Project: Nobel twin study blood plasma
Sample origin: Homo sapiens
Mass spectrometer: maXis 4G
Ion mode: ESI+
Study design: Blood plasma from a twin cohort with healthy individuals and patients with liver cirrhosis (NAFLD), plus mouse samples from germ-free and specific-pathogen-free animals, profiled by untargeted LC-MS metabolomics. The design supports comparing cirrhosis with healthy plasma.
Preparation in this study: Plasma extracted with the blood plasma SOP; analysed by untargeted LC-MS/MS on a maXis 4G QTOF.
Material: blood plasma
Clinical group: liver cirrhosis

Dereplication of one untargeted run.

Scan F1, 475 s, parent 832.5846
184.073	100	C5H15NO4P+
832.579	24	C48H83NO8P+ (precursor)
86.096	9	C5H12N+
829.564	8
125.000	7	C2H6O4P+
828.565	7
646.487	6
645.480	5
830.539	5
184.027	5
649.525	4
217.080	4
529.355	4
624.522	4
829.679	4
186.074	3
652.174	3
146.977	3
185.075	3
207.120	3
156.065	3
321.192	3
Annotation: C48H83NO8P+; most likely C48H82NO8P as [M+H]+. No structure assigned. Likely class: Glycerophospholipids. Estimated probability 0.98.

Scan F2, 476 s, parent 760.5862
184.073	100	C5H15NO4P+
760.585	32	C42H83NO8P+ (precursor)
125.000	8	C2H6O4P+
185.077	5
Annotation: PC 34:1, C42H82NO8P, [M+H]+; phosphatidylcholine by its class-specific fragments.

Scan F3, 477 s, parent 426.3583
426.359	100	C25H48NO4+ (precursor)
85.028	16	C4H5O2+
367.287	3
184.073	1
144.103	1
82.074	1
149.134	1
283.191	1
265.257	1
262.228	1
311.225	1
185.082	1
86.029	1
182.988	1
110.105	1
133.932	1
362.208	1
162.115	1
410.335	1
83.083	1
285.012	1
371.262	1
Annotation: The ion is C25H48NO4+. Estimated probability 0.99.

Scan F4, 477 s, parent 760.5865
184.073	100	C5H15NO4P+
760.585	27	C42H83NO8P+ (precursor)
124.999	8	C2H6O4P+
185.077	7
Annotation: Lipid: PC 34:1 (C42H82NO8P, [M+H]+).

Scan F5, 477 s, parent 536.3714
184.074	100
536.371	85	C27H55NO7P+ (precursor)
104.105	25
518.358	9	C27H53NO6P+ (loss of H2O)
511.010	8
533.285	7
124.996	6
371.242	5
424.766	5
243.989	5
208.967	5
214.905	4
371.927	4
531.309	4
201.871	4
293.173	4
381.287	4
533.385	4
168.991	4
206.059	4
354.963	4
441.657	4
Annotation: Level 3: LPC 19:1 | C27H54NO7P | [M+H]+.

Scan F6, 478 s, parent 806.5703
184.073	100	C5H15NO4P+
806.571	27	C46H81NO8P+ (precursor)
185.076	5
124.998	4
Annotation: Level 3: PC 38:6 | C46H80NO8P | [M+H]+.

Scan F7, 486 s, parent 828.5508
184.074	100	C5H15NO4P+
828.555	37	C48H79NO8P+ (precursor)
86.096	16	C5H12N+
645.480	11
482.328	10
478.327	8	C24H49NO6P+
623.503	7	C41H67O4+
504.310	7	C32H42NO4+
623.669	7
133.103	5
419.248	5
409.292	5
421.278	5
217.049	4	C12H9O4+
525.176	4
647.492	4
722.427	4
387.163	4
615.438	4
272.990	4
273.967	4
167.978	4
Annotation: phosphatidylcholine; PC 40:9; C48H78NO8P; [M+H]+.

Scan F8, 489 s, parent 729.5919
184.073	100	C5H15NO4P+
727.461	49
124.998	9	C4HN2O3+
166.061	7
86.095	5
185.078	4
186.072	4
337.284	4
434.244	4
367.250	4
692.335	3
703.805	3
303.148	3
436.282	3
642.354	3
81.069	3
Annotation: Lipid: SM 36:2;O2 (C41H81N2O6P, [M+H]+). Sum composition; the individual chains are not resolved.

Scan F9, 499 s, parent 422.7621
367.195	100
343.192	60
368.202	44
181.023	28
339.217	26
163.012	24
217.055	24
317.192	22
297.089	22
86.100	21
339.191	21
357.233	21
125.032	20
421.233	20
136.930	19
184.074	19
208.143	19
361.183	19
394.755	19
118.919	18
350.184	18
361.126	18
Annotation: Unknown.

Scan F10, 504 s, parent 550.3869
550.386	100	C28H57NO7P+ (precursor)
184.074	67	C5H15NO4P+
104.107	38	C5H14NO+
547.350	4
185.077	4
124.999	3	C2H6O4P+
367.323	3
532.369	3
533.372	2
473.302	2
Annotation: lysophosphatidylcholine; LPC 20:1; C28H56NO7P; [M+H]+.

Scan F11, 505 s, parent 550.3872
550.386	100	C28H57NO7P+ (precursor)
184.073	48	C5H15NO4P+
104.107	20	C5H14NO+
124.998	9
547.356	4
532.376	4	C28H55NO6P+ (loss of H2O)
536.996	4
367.319	4	C23H43O3+
533.384	4
537.500	3
432.257	2
527.498	2
528.500	2
461.938	2
185.074	2
480.160	2
176.074	2
393.251	2
140.984	2
166.065	2	C12H8N+
199.024	2
449.254	2
Annotation: LPC 20:1, C28H56NO7P, [M+H]+; lysophosphatidylcholine by its class-specific fragments. The chain is known only by its carbons and double bonds.

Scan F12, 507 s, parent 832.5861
184.073	100	C5H15NO4P+
832.583	41	C48H83NO8P+ (precursor)
829.560	7
125.000	7	C2H6O4P+
828.546	6
645.493	5
185.078	5
146.983	4
Annotation: C48H83NO8P+; most likely C48H82NO8P as [M+H]+. No structure assigned. Estimated probability 0.95.
